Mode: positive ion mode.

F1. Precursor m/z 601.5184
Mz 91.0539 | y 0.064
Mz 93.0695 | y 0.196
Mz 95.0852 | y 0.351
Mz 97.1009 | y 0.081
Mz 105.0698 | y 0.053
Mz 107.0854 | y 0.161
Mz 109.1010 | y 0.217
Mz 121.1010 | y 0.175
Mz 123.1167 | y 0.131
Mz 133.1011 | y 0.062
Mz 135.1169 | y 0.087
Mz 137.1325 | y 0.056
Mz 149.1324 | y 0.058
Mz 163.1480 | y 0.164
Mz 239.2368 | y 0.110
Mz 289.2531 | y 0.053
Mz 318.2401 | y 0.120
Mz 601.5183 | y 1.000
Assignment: Ion C39H69O4+, likely [M+H-H2O]+ of C39H70O5; structure open. Likely class: Glycerolipids. (p = 0.96). tR 46.4 min.
Assigned peaks: 91.0539: C7H7+ | 93.0695: C7H9+ | 95.0852: C7H11+ | 97.1009: C7H13+ | 105.0698: C8H9+ | 107.0854: C8H11+ | 109.1010: C8H13+ | 121.1010: C9H13+ | 123.1167: C9H15+ | 133.1011: C10H13+ | 135.1169: C10H15+ | 137.1325: C10H17+ | 149.1324: C11H17+ | 163.1480: C12H19+ | 239.2368: C16H31O+ | 289.2531: C20H33O+ | 601.5183: C39H69O4+ (precursor)

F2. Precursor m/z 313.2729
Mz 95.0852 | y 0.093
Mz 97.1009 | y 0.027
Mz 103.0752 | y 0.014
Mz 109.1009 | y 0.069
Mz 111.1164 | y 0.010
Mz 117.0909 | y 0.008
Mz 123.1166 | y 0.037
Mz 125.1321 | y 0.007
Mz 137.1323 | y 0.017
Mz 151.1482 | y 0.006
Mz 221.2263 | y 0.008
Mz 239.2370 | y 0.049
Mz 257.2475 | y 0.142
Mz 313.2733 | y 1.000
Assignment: Ion formula C19H37O3+; adduct and structure open. Likely class: Glycerolipids. (p = 1.00). tR 46.6 min.
Assigned peaks: 95.0852: C7H11+ | 97.1009: C7H13+ | 103.0752: C5H11O2+ | 109.1009: C8H13+ | 111.1164: C8H15+ | 117.0909: C6H13O2+ loss of C13H24O | 123.1166: C9H15+ loss of C10H22O3 | 125.1321: C9H17+ loss of C10H20O3 | 137.1323: C10H17+ loss of C9H20O3 | 151.1482: C11H19+ loss of C8H18O3 | 221.2263: C16H29+ loss of C3H8O3 | 239.2370: C16H31O+ loss of C3H6O2 | 257.2475: C16H33O2+ loss of C3H4O | 313.2733: C19H37O3+ (precursor)

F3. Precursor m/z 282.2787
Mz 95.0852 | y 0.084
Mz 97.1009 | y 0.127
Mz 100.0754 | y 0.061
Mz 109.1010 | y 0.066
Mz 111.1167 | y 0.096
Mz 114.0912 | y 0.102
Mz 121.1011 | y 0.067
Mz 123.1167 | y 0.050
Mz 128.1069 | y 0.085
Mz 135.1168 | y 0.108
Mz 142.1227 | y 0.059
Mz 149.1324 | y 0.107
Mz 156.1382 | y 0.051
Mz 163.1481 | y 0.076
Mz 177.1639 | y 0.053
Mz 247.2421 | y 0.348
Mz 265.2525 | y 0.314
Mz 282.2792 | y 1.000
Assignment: FA 18:1 amide, C18H35NO, [M+H]+ (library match). tR 47.3 min.
Assigned peaks: 95.0852: C7H11+ loss of C11H25NO | 97.1009: C7H13+ loss of C11H23NO | 100.0754: C5H10NO+ loss of C13H26 | 109.1010: C8H13+ loss of C10H23NO | 111.1167: C8H15+ loss of C10H21NO | 114.0912: C6H12NO+ loss of C12H24 | 121.1011: C9H13+ loss of C9H23NO | 123.1167: C9H15+ loss of C9H21NO | 128.1069: C7H14NO+ loss of C11H22 | 135.1168: C10H15+ loss of C8H21NO | 142.1227: C8H16NO+ loss of C10H20 | 149.1324: C11H17+ loss of C7H19NO | 156.1382: C9H18NO+ loss of C9H18 | 247.2421: C18H31+ loss of H2O + NH3 | 265.2525: C18H33O+ loss of NH3 | 282.2792: C18H36NO+ (precursor)

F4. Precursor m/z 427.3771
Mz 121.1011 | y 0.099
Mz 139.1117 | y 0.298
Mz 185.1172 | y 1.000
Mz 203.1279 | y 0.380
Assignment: Ion C26H51O4+, likely [M+H]+ of C26H50O4; structure open. (p = 1.00). tR 47.8 min.
Candidates for C26H50O4 [M+H]+, with the chance of each: 0.22 bis (2ethylhexyl) sebacate, CCCCC(CC)COC(=O)CCCCCCCCC(=O)OCC(CC)CCCC | 0.09 Dioctyl sebacate, CCCCCCCCOC(=O)CCCCCCCCC(=O)OCCCCCCCC | 0.69 not listed
Assigned peaks: 121.1011: C9H13+ | 139.1117: C9H15O+ | 185.1172: C10H17O3+ | 203.1279: C10H19O4+

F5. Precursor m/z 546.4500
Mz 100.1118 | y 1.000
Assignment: Ion formula C34H60NO4+; adduct and structure open. (p = 0.95). tR 47.8 min.
Assigned peaks: 100.1118: C6H14N+

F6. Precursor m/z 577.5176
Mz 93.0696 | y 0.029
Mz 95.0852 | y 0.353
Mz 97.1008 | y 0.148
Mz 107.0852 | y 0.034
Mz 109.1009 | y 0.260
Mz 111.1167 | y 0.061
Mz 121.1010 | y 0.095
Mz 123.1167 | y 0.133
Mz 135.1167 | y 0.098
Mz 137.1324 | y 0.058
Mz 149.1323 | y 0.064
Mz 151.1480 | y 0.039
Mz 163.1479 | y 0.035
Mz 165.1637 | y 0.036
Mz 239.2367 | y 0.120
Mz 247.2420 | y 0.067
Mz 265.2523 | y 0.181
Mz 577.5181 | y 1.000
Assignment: Ion formula C37H69O4+; adduct and structure open. Likely class: Glycerolipids. (p = 1.00). tR 48.1 min.
Assigned peaks: 93.0696: C7H9+ | 95.0852: C7H11+ | 97.1008: C7H13+ | 107.0852: C8H11+ | 109.1009: C8H13+ | 111.1167: C8H15+ | 121.1010: C9H13+ | 123.1167: C9H15+ | 135.1167: C10H15+ | 137.1324: C10H17+ | 149.1323: C11H17+ | 151.1480: C11H19+ | 163.1479: C12H19+ | 165.1637: C12H21+ | 239.2367: C16H31O+ | 247.2420: C18H31+ | 265.2523: C18H33O+ | 577.5181: C37H69O4+ (precursor)

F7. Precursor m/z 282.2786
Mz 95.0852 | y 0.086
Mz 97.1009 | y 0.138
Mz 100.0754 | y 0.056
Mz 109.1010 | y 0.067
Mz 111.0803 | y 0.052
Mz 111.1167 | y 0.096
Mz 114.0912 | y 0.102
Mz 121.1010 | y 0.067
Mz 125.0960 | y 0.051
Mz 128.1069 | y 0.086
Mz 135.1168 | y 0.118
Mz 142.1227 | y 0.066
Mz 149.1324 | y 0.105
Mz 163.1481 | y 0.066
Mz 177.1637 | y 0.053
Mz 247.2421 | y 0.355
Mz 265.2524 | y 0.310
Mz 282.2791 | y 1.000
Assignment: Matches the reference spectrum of FA 18:1 amide: C18H35NO, ion [M+H]+. tR 48.4 min.
Assigned peaks: 95.0852: C7H11+ loss of C11H25NO | 97.1009: C7H13+ loss of C11H23NO | 100.0754: C5H10NO+ loss of C13H26 | 109.1010: C8H13+ loss of C10H23NO | 111.0803: C7H11O+ loss of C11H25N | 111.1167: C8H15+ loss of C10H21NO | 114.0912: C6H12NO+ loss of C12H24 | 121.1010: C9H13+ loss of C9H23NO | 125.0960: C8H13O+ loss of C10H23N | 128.1069: C7H14NO+ loss of C11H22 | 135.1168: C10H15+ loss of C8H21NO | 142.1227: C8H16NO+ loss of C10H20 | 149.1324: C11H17+ loss of C7H19NO | 247.2421: C18H31+ loss of H2O + NH3 | 265.2524: C18H33O+ loss of NH3 | 282.2791: C18H36NO+ (precursor)

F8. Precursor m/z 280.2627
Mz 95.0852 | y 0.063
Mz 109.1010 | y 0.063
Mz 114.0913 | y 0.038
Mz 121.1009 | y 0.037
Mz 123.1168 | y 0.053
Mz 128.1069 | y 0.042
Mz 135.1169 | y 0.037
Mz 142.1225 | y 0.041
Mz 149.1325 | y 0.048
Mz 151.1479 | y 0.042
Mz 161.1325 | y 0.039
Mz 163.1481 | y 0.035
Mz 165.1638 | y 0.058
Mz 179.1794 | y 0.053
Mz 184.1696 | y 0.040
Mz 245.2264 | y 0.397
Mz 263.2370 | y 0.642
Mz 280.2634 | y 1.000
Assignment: Ion formula C18H34NO+; adduct and structure open. (p = 1.00). tR 48.7 min.
Assigned peaks: 95.0852: C7H11+ loss of C11H23NO | 109.1010: C8H13+ loss of C10H21NO | 114.0913: C6H12NO+ loss of C12H22 | 121.1009: C9H13+ loss of C9H21NO | 123.1168: C9H15+ loss of C9H19NO | 128.1069: C7H14NO+ loss of C11H20 | 135.1169: C10H15+ loss of C8H19NO | 142.1225: C8H16NO+ loss of C10H18 | 149.1325: C11H17+ loss of C7H17NO | 151.1479: C11H19+ loss of C7H15NO | 163.1481: C12H19+ loss of C6H15NO | 165.1638: C12H21+ loss of C6H13NO | 179.1794: C13H23+ loss of C5H11NO | 184.1696: C11H22NO+ loss of C7H12 | 245.2264: C18H29+ loss of H2O + NH3 | 263.2370: C18H31O+ loss of NH3 | 280.2634: C18H34NO+ (precursor)

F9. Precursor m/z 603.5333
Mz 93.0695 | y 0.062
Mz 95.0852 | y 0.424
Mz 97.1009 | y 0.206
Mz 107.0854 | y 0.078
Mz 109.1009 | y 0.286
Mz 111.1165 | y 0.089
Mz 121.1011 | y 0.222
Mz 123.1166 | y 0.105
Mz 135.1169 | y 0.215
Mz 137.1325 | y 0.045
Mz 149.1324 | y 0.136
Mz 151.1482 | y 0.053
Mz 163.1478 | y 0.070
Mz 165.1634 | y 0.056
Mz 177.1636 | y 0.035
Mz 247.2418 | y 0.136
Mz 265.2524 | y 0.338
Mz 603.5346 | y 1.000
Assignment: Ion C39H71O4+, likely [M+H-H2O]+ of C39H72O5; structure open. Likely class: Glycerolipids. (p = 0.96). tR 48.8 min.
Assigned peaks: 93.0695: C7H9+ | 95.0852: C7H11+ | 97.1009: C7H13+ | 107.0854: C8H11+ | 109.1009: C8H13+ | 111.1165: C8H15+ | 121.1011: C9H13+ | 123.1166: C9H15+ | 135.1169: C10H15+ | 137.1325: C10H17+ | 149.1324: C11H17+ | 151.1482: C11H19+ | 163.1478: C12H19+ | 165.1634: C12H21+ | 177.1636: C13H21+ | 247.2418: C18H31+ | 265.2524: C18H33O+ | 603.5346: C39H71O4+ (precursor)

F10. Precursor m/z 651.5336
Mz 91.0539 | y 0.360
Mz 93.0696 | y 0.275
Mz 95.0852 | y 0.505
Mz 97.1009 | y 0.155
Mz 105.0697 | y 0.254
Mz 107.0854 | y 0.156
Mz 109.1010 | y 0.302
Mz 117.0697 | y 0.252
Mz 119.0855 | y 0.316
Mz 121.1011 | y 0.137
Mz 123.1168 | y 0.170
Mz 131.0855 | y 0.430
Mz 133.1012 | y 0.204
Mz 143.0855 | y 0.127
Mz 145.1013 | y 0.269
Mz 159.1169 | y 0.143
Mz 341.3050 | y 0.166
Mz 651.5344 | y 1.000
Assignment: Ion C43H71O4+, likely [M+H-H2O]+ of C43H72O5; structure open. (p = 0.95). tR 49.0 min.
Assigned peaks: 91.0539: C7H7+ | 93.0696: C7H9+ | 95.0852: C7H11+ | 97.1009: C7H13+ | 105.0697: C8H9+ | 107.0854: C8H11+ | 109.1010: C8H13+ | 117.0697: C9H9+ | 119.0855: C9H11+ | 121.1011: C9H13+ | 123.1168: C9H15+ | 131.0855: C10H11+ | 133.1012: C10H13+ | 143.0855: C11H11+ | 145.1013: C11H13+ | 159.1169: C12H15+ | 341.3050: C21H41O3+ | 651.5344: C43H71O4+ (precursor)

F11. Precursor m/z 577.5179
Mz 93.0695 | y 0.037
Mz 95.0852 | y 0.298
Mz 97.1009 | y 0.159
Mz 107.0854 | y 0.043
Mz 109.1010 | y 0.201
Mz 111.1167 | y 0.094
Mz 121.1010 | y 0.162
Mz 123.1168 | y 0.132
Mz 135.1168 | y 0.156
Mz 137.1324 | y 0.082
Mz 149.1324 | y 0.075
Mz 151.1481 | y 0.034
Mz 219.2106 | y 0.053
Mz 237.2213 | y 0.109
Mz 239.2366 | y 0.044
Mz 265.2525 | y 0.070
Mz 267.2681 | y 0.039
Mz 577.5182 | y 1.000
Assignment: Ion formula C37H69O4+; adduct and structure open. Likely class: Glycerolipids. (p = 1.00). tR 49.2 min.
Assigned peaks: 93.0695: C7H9+ | 95.0852: C7H11+ | 97.1009: C7H13+ | 107.0854: C8H11+ | 109.1010: C8H13+ | 111.1167: C8H15+ | 121.1010: C9H13+ | 123.1168: C9H15+ | 135.1168: C10H15+ | 137.1324: C10H17+ | 149.1324: C11H17+ | 151.1481: C11H19+ | 219.2106: C16H27+ | 237.2213: C16H29O+ | 239.2366: C16H31O+ | 265.2525: C18H33O+ | 267.2681: C18H35O+ | 577.5182: C37H69O4+ (precursor)

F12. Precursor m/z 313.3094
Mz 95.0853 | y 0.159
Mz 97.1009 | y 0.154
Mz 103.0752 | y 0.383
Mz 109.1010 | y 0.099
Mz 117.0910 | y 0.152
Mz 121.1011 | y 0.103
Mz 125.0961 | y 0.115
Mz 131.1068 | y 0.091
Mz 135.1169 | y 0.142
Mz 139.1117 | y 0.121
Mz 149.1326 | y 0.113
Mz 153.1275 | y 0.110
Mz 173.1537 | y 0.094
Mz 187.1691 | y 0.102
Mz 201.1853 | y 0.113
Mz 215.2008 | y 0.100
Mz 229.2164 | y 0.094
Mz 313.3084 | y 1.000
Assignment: Ion formula C20H41O2+; adduct and structure open. (p = 1.00). tR 49.2 min.
Assigned peaks: 95.0853: C7H11+ | 97.1009: C7H13+ | 103.0752: C5H11O2+ | 109.1010: C8H13+ | 117.0910: C6H13O2+ loss of C14H28 | 121.1011: C9H13+ loss of C11H28O2 | 125.0961: C8H13O+ loss of C12H28O | 131.1068: C7H15O2+ loss of C13H26 | 135.1169: C10H15+ loss of C10H26O2 | 139.1117: C9H15O+ loss of C11H26O | 149.1326: C11H17+ loss of C9H24O2 | 153.1275: C10H17O+ loss of C10H24O | 173.1537: C10H21O2+ loss of C10H20 | 187.1691: C11H23O2+ loss of C9H18 | 201.1853: C12H25O2+ loss of C8H16 | 215.2008: C13H27O2+ loss of C7H14 | 229.2164: C14H29O2+ loss of C6H12 | 313.3084: C20H41O2+ (precursor)

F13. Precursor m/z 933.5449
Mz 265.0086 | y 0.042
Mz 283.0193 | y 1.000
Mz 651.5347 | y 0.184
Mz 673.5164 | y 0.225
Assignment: Lipid PI 40:6 (C49H83O13P, [M+Na]+); chains and positions are not fixed. (p = 0.98). tR 49.2 min.
Assigned peaks: 265.0086: C6H11NaO8P+ | 283.0193: C6H13NaO9P+

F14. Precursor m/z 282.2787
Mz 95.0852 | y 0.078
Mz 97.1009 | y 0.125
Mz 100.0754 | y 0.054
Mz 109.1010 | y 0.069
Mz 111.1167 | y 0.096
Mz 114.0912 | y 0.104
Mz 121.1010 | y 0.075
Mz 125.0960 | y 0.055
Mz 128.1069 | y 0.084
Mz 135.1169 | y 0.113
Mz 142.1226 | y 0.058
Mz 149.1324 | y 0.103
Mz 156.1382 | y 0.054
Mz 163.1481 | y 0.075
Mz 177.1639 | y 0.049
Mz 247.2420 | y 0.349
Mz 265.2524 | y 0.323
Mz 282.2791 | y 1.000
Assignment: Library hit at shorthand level: FA 18:1 amide | C18H35NO | [M+H]+. tR 49.4 min.
Assigned peaks: 95.0852: C7H11+ loss of C11H25NO | 97.1009: C7H13+ loss of C11H23NO | 100.0754: C5H10NO+ loss of C13H26 | 109.1010: C8H13+ loss of C10H23NO | 111.1167: C8H15+ loss of C10H21NO | 114.0912: C6H12NO+ loss of C12H24 | 121.1010: C9H13+ loss of C9H23NO | 125.0960: C8H13O+ loss of C10H23N | 128.1069: C7H14NO+ loss of C11H22 | 135.1169: C10H15+ loss of C8H21NO | 142.1226: C8H16NO+ loss of C10H20 | 149.1324: C11H17+ loss of C7H19NO | 156.1382: C9H18NO+ loss of C9H18 | 247.2420: C18H31+ loss of H2O + NH3 | 265.2524: C18H33O+ loss of NH3 | 282.2791: C18H36NO+ (precursor)

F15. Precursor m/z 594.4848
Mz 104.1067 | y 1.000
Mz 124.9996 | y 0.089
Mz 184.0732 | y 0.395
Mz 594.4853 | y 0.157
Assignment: Ion formula C32H69NO6P+; adduct and structure open. Likely class: Glycerophospholipids. (p = 1.00). tR 49.6 min.
Assigned peaks: 104.1067: C5H14NO+ | 124.9996: C2H6O4P+ | 184.0732: C5H15NO4P+ | 594.4853: C32H69NO6P+ (precursor)

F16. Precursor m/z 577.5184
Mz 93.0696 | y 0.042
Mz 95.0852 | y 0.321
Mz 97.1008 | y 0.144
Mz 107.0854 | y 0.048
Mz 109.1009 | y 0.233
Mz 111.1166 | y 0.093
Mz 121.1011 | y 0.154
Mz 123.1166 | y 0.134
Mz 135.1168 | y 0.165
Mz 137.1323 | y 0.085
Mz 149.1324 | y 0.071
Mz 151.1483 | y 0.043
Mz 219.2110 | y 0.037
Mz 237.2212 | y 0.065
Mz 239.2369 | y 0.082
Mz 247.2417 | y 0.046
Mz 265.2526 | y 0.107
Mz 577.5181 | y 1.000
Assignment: Ion formula C37H69O4+; adduct and structure open. Likely class: Glycerolipids. (p = 1.00). tR 50.3 min.
Assigned peaks: 93.0696: C7H9+ | 95.0852: C7H11+ | 97.1008: C7H13+ | 107.0854: C8H11+ | 109.1009: C8H13+ | 111.1166: C8H15+ | 121.1011: C9H13+ | 123.1166: C9H15+ | 135.1168: C10H15+ | 137.1323: C10H17+ | 149.1324: C11H17+ | 151.1483: C11H19+ | 219.2110: C16H27+ | 237.2212: C16H29O+ | 239.2369: C16H31O+ | 247.2417: C18H31+ | 265.2526: C18H33O+ | 577.5181: C37H69O4+ (precursor)

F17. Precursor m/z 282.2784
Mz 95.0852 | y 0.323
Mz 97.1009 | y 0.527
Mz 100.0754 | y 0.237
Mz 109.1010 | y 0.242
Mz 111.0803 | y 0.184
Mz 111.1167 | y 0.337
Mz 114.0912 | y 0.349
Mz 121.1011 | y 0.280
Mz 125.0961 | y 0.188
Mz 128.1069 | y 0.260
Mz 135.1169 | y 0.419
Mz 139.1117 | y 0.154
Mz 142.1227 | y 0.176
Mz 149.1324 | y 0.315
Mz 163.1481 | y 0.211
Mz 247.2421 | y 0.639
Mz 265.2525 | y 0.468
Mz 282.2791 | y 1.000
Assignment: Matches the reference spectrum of FA 18:1 amide: C18H35NO, ion [M+H]+. Compound class: fatty acid amide. tR 50.5 min.
Assigned peaks: 95.0852: C7H11+ loss of C11H25NO | 97.1009: C7H13+ loss of C11H23NO | 100.0754: C5H10NO+ loss of C13H26 | 109.1010: C8H13+ loss of C10H23NO | 111.0803: C7H11O+ loss of C11H25N | 111.1167: C8H15+ loss of C10H21NO | 114.0912: C6H12NO+ loss of C12H24 | 121.1011: C9H13+ loss of C9H23NO | 125.0961: C8H13O+ loss of C10H23N | 128.1069: C7H14NO+ loss of C11H22 | 135.1169: C10H15+ loss of C8H21NO | 139.1117: C9H15O+ loss of C9H21N | 142.1227: C8H16NO+ loss of C10H20 | 149.1324: C11H17+ loss of C7H19NO | 247.2421: C18H31+ loss of H2O + NH3 | 265.2525: C18H33O+ loss of NH3 | 282.2791: C18H36NO+ (precursor)

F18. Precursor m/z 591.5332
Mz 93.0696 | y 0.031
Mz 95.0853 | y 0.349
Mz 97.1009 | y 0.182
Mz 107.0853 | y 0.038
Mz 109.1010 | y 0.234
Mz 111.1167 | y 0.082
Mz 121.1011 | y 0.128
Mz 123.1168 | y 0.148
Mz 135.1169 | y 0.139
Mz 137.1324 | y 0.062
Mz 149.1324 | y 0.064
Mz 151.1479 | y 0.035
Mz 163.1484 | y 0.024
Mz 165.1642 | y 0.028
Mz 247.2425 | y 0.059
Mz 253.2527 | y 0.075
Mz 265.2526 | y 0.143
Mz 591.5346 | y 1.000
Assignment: Ion formula C38H71O4+; adduct and structure open. Likely class: Glycerolipids. (p = 1.00). tR 50.7 min.
Assigned peaks: 93.0696: C7H9+ | 95.0853: C7H11+ | 97.1009: C7H13+ | 107.0853: C8H11+ | 109.1010: C8H13+ | 111.1167: C8H15+ | 121.1011: C9H13+ | 123.1168: C9H15+ | 135.1169: C10H15+ | 137.1324: C10H17+ | 149.1324: C11H17+ | 151.1479: C11H19+ | 163.1484: C12H19+ | 165.1642: C12H21+ | 247.2425: C18H31+ | 253.2527: C17H33O+ | 265.2526: C18H33O+ | 591.5346: C38H71O4+ (precursor)

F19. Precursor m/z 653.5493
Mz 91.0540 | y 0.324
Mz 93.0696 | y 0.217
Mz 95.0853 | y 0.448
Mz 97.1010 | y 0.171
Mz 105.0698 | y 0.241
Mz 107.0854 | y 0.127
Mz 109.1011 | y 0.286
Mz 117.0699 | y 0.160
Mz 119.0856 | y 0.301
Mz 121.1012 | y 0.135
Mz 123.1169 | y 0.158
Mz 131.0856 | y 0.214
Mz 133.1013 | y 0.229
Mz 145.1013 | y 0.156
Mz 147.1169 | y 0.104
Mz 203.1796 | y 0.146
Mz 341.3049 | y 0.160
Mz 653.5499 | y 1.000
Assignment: Ion formula C43H73O4+; adduct and structure open. Likely class: Glycerolipids. (p = 0.98). tR 51.6 min.
Assigned peaks: 91.0540: C7H7+ | 93.0696: C7H9+ | 95.0853: C7H11+ | 97.1010: C7H13+ | 105.0698: C8H9+ | 107.0854: C8H11+ | 109.1011: C8H13+ | 117.0699: C9H9+ | 119.0856: C9H11+ | 121.1012: C9H13+ | 123.1169: C9H15+ | 131.0856: C10H11+ | 133.1013: C10H13+ | 145.1013: C11H13+ | 147.1169: C11H15+ | 203.1796: C15H23+ | 341.3049: C21H41O3+ | 653.5499: C43H73O4+ (precursor)

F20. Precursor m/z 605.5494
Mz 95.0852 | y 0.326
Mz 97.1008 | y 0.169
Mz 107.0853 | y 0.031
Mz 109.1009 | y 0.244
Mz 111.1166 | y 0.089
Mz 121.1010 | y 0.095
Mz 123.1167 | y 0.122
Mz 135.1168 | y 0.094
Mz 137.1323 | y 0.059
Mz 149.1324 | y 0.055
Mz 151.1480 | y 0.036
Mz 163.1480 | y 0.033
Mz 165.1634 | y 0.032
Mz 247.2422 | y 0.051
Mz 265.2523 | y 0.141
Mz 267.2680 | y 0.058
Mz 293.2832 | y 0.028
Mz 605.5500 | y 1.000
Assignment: Ion formula C39H73O4+; adduct and structure open. Likely class: Glycerolipids. (p = 1.00). tR 52.3 min.
Assigned peaks: 95.0852: C7H11+ | 97.1008: C7H13+ | 107.0853: C8H11+ | 109.1009: C8H13+ | 111.1166: C8H15+ | 121.1010: C9H13+ | 123.1167: C9H15+ | 135.1168: C10H15+ | 137.1323: C10H17+ | 149.1324: C11H17+ | 151.1480: C11H19+ | 163.1480: C12H19+ | 165.1634: C12H21+ | 247.2422: C18H31+ | 265.2523: C18H33O+ | 267.2680: C18H35O+ | 293.2832: C20H37O+ | 605.5500: C39H73O4+ (precursor)

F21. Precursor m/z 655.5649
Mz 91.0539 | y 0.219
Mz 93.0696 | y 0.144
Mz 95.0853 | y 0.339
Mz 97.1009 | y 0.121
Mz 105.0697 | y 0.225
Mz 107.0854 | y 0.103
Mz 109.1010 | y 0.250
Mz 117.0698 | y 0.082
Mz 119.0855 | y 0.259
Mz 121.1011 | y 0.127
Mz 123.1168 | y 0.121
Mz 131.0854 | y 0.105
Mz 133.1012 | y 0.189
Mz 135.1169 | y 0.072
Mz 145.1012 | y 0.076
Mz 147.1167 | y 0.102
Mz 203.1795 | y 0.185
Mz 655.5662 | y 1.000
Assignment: Ion C43H75O4+, likely [M+H-H2O]+ of C43H76O5; structure open. Likely class: Glycerolipids. (p = 0.97). tR 52.4 min.
Assigned peaks: 91.0539: C7H7+ | 93.0696: C7H9+ | 95.0853: C7H11+ | 97.1009: C7H13+ | 105.0697: C8H9+ | 107.0854: C8H11+ | 109.1010: C8H13+ | 117.0698: C9H9+ | 119.0855: C9H11+ | 121.1011: C9H13+ | 123.1168: C9H15+ | 131.0854: C10H11+ | 133.1012: C10H13+ | 135.1169: C10H15+ | 145.1012: C11H13+ | 147.1167: C11H15+ | 203.1795: C15H23+ | 655.5662: C43H75O4+ (precursor)

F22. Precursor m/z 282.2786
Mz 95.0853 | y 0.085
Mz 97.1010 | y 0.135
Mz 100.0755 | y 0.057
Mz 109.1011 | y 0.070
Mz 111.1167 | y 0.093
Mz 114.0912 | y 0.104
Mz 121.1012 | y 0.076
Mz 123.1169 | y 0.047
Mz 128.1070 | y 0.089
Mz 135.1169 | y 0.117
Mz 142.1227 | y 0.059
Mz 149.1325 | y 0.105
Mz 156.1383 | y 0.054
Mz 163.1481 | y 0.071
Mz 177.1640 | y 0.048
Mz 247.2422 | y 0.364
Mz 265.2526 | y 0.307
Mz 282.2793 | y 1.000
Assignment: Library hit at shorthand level: FA 18:1 amide | C18H35NO | [M+H]+. tR 52.6 min.
Assigned peaks: 95.0853: C7H11+ loss of C11H25NO | 97.1010: C7H13+ loss of C11H23NO | 100.0755: C5H10NO+ loss of C13H26 | 109.1011: C8H13+ loss of C10H23NO | 111.1167: C8H15+ loss of C10H21NO | 114.0912: C6H12NO+ loss of C12H24 | 121.1012: C9H13+ loss of C9H23NO | 123.1169: C9H15+ loss of C9H21NO | 128.1070: C7H14NO+ loss of C11H22 | 135.1169: C10H15+ loss of C8H21NO | 142.1227: C8H16NO+ loss of C10H20 | 149.1325: C11H17+ loss of C7H19NO | 156.1383: C9H18NO+ loss of C9H18 | 247.2422: C18H31+ loss of H2O + NH3 | 265.2526: C18H33O+ loss of NH3 | 282.2793: C18H36NO+ (precursor)

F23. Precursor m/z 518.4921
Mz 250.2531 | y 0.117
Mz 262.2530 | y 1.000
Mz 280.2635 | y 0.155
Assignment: Ion formula C34H64NO2+; adduct and structure open. (p = 0.99). tR 53.2 min.
Assigned peaks: 250.2531: C17H32N+ | 262.2530: C18H32N+ | 280.2635: C18H34NO+

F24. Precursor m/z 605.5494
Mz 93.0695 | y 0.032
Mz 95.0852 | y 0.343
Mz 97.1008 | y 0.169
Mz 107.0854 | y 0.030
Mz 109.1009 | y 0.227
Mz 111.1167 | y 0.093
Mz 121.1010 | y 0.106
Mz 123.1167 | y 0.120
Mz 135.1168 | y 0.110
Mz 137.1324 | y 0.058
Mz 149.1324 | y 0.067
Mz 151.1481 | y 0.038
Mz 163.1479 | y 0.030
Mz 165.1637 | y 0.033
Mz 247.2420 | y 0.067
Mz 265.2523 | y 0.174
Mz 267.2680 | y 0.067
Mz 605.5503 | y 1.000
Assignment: Ion C39H73O4+, likely [M+H-H2O]+ of C39H74O5; structure open. Likely class: Glycerolipids. (p = 0.95). tR 53.3 min.
Assigned peaks: 93.0695: C7H9+ | 95.0852: C7H11+ | 97.1008: C7H13+ | 107.0854: C8H11+ | 109.1009: C8H13+ | 111.1167: C8H15+ | 121.1010: C9H13+ | 123.1167: C9H15+ | 135.1168: C10H15+ | 137.1324: C10H17+ | 149.1324: C11H17+ | 151.1481: C11H19+ | 163.1479: C12H19+ | 165.1637: C12H21+ | 247.2420: C18H31+ | 265.2523: C18H33O+ | 267.2680: C18H35O+ | 605.5503: C39H73O4+ (precursor)

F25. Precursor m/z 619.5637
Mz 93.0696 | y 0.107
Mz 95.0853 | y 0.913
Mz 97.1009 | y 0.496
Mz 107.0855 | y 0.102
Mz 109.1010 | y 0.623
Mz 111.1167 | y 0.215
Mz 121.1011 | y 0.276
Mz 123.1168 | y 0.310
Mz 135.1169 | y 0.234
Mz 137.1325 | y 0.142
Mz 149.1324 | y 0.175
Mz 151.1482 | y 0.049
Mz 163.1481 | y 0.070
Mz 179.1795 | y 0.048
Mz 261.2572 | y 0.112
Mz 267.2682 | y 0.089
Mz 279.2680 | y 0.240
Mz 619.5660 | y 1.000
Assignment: Ion C40H75O4+, likely [M+H-H2O]+ of C40H76O5; structure open. (p = 0.92). tR 54.1 min.
Assigned peaks: 93.0696: C7H9+ | 95.0853: C7H11+ | 97.1009: C7H13+ | 107.0855: C8H11+ | 109.1010: C8H13+ | 111.1167: C8H15+ | 121.1011: C9H13+ | 123.1168: C9H15+ | 135.1169: C10H15+ | 137.1325: C10H17+ | 149.1324: C11H17+ | 151.1482: C11H19+ | 163.1481: C12H19+ | 179.1795: C13H23+ | 261.2572: C19H33+ | 267.2682: C18H35O+ | 279.2680: C19H35O+ | 619.5660: C40H75O4+ (precursor)

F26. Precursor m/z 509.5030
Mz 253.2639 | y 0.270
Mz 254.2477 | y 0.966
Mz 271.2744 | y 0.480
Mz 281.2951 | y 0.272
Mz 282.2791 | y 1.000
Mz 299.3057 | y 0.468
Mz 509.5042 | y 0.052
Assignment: Ion C32H65N2O2+, likely [M+H]+ of C32H64N2O2; structure open. Likely class: Fatty Acyls. (p = 0.92). tR 54.2 min.
Candidates for C32H64N2O2 [M+H]+, with the chance of each: 0.50 N-[2-(tetradecanoylamino)ethyl]hexadecanamide, CCCCCCCCCCCCCCCC(=O)NCCNC(=O)CCCCCCCCCCCCC | 0.50 not listed
Assigned peaks: 253.2639: C16H33N2+ | 254.2477: C16H32NO+ | 271.2744: C16H35N2O+ | 281.2951: C18H37N2+ | 282.2791: C18H36NO+ | 299.3057: C18H39N2O+ | 509.5042: C32H65N2O2+ (precursor)

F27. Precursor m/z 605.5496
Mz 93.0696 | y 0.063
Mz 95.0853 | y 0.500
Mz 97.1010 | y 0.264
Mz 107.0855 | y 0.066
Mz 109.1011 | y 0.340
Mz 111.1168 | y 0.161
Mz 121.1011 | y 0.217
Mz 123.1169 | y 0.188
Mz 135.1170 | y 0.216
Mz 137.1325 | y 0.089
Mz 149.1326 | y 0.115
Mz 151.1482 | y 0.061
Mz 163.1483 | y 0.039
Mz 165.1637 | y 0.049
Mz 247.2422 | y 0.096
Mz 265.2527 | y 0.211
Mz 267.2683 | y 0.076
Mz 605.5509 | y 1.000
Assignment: Ion formula C39H73O4+; adduct and structure open. Likely class: Glycerolipids. (p = 0.96). tR 54.4 min.
Assigned peaks: 93.0696: C7H9+ | 95.0853: C7H11+ | 97.1010: C7H13+ | 107.0855: C8H11+ | 109.1011: C8H13+ | 111.1168: C8H15+ | 121.1011: C9H13+ | 123.1169: C9H15+ | 135.1170: C10H15+ | 137.1325: C10H17+ | 149.1326: C11H17+ | 151.1482: C11H19+ | 163.1483: C12H19+ | 165.1637: C12H21+ | 247.2422: C18H31+ | 265.2527: C18H33O+ | 267.2683: C18H35O+ | 605.5509: C39H73O4+ (precursor)

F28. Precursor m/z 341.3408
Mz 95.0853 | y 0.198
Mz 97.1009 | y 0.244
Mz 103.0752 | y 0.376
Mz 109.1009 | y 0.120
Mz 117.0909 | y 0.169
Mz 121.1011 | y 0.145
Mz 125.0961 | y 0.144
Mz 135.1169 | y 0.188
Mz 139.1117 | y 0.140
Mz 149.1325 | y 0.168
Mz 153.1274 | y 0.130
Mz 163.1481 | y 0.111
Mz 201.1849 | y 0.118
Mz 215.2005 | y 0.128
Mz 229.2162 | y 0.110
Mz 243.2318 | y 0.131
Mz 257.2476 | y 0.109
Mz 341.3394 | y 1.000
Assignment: Ion formula C22H45O2+; adduct and structure open. (p = 1.00). tR 54.4 min.
Assigned peaks: 95.0853: C7H11+ | 97.1009: C7H13+ | 103.0752: C5H11O2+ | 109.1009: C8H13+ | 117.0909: C6H13O2+ | 121.1011: C9H13+ | 125.0961: C8H13O+ | 135.1169: C10H15+ | 139.1117: C9H15O+ | 149.1325: C11H17+ loss of C11H28O2 | 153.1274: C10H17O+ loss of C12H28O | 163.1481: C12H19+ loss of C10H26O2 | 201.1849: C12H25O2+ loss of C10H20 | 215.2005: C13H27O2+ loss of C9H18 | 229.2162: C14H29O2+ loss of C8H16 | 243.2318: C15H31O2+ loss of C7H14 | 257.2476: C16H33O2+ loss of C6H12 | 341.3394: C22H45O2+ (precursor)

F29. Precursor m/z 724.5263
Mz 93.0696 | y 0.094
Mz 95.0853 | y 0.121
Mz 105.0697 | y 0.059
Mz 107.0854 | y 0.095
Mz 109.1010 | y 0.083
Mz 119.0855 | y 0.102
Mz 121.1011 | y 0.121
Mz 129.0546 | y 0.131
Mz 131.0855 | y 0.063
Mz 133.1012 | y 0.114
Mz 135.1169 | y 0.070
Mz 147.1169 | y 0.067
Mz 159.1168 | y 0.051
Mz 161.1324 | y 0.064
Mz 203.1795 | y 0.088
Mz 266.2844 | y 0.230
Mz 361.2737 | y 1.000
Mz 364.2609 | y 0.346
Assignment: Ion formula C41H75NO7P+; adduct and structure open. Likely class: Glycerophospholipids. (p = 1.00). tR 55.0 min.
Assigned peaks: 93.0696: C7H9+ | 95.0853: C7H11+ | 105.0697: C8H9+ | 107.0854: C8H11+ | 109.1010: C8H13+ | 119.0855: C9H11+ | 121.1011: C9H13+ | 129.0546: C6H9O3+ | 131.0855: C10H11+ | 133.1012: C10H13+ | 135.1169: C10H15+ | 147.1169: C11H15+ | 159.1168: C12H15+ | 161.1324: C12H17+ | 203.1795: C15H23+ | 266.2844: C18H36N+ | 361.2737: C23H37O3+ | 364.2609: C18H39NO4P+

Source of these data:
Species: Homo sapiens
Instrument: LTQ Orbitrap Velos
Time: 18 hours
Method: lipidomics, positive mode
Material: Calu-3 2B4 cells
Treatment: MERS-CoV delta16 mutant infection
Title: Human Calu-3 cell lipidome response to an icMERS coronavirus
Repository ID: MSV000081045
